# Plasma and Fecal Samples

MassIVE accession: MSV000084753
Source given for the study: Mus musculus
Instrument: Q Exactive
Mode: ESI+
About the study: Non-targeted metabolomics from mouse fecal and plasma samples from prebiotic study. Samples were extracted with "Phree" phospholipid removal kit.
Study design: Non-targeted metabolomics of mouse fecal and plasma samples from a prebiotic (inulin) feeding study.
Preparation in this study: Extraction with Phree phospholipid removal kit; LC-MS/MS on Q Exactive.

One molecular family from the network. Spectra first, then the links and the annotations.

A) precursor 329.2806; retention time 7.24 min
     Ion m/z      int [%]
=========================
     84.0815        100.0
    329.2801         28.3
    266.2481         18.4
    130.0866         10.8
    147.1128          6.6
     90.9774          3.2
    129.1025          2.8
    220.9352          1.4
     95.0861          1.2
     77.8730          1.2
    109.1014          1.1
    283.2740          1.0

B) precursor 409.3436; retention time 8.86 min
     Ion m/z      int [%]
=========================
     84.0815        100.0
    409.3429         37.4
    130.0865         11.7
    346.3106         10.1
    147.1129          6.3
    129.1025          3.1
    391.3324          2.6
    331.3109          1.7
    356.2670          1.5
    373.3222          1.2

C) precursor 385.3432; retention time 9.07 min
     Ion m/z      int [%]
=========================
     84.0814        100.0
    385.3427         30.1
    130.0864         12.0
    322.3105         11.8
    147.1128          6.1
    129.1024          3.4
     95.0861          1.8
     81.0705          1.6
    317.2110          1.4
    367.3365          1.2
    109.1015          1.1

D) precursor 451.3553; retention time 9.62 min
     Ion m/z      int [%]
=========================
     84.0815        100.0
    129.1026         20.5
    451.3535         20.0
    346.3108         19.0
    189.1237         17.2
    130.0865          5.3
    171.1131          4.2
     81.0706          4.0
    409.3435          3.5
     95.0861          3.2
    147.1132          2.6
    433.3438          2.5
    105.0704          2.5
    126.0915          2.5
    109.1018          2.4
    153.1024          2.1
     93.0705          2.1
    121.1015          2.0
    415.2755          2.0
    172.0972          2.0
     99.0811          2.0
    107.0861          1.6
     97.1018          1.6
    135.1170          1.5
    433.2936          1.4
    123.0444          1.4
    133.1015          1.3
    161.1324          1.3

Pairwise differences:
B - C: 24.0004 (+C2)
C - A: 56.0626 (+C4H8)
D - B: 42.0117 (+C2H2O)

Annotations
C: C22H45N2O3+; most likely C22H44N2O3 as [M+H]+. No structure assigned. Likely class: Carboxylic acids and derivatives.
B: C24H45N2O3+; most likely C24H44N2O3 as [M+H]+. No structure assigned. Likely class: Carboxylic acids and derivatives.
A: Peaks explained: 266.2481 C17H32NO+, 147.1128 C6H15N2O2+, 130.0866 C6H12NO2+, 129.1025 C6H13N2O+, 84.0815 C5H10N+. Putatively Lauroyl Lysine (C18H36N2O3, [M+H]+): CCCCCCCCCCCC(=O)NCCCCC(N)C(=O)O Chain, branch and double-bond positions are not determined. (Carboxylic acids and derivatives)
D: Main product ions: 346.3108 C23H40NO+, 189.1237 C8H17N2O3+, 171.1131 C8H15N2O2+, 130.0865 C6H12NO2+, 129.1026 C6H13N2O+, 84.0815 C5H10N+. Level 3: related to FA 18:2 amide of lysine, with +C2H2O (+42.0106 Da). (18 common, 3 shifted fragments) Ion C26H47N2O4+, neutral C26H46N2O4. The scaffold is a hypothesis.
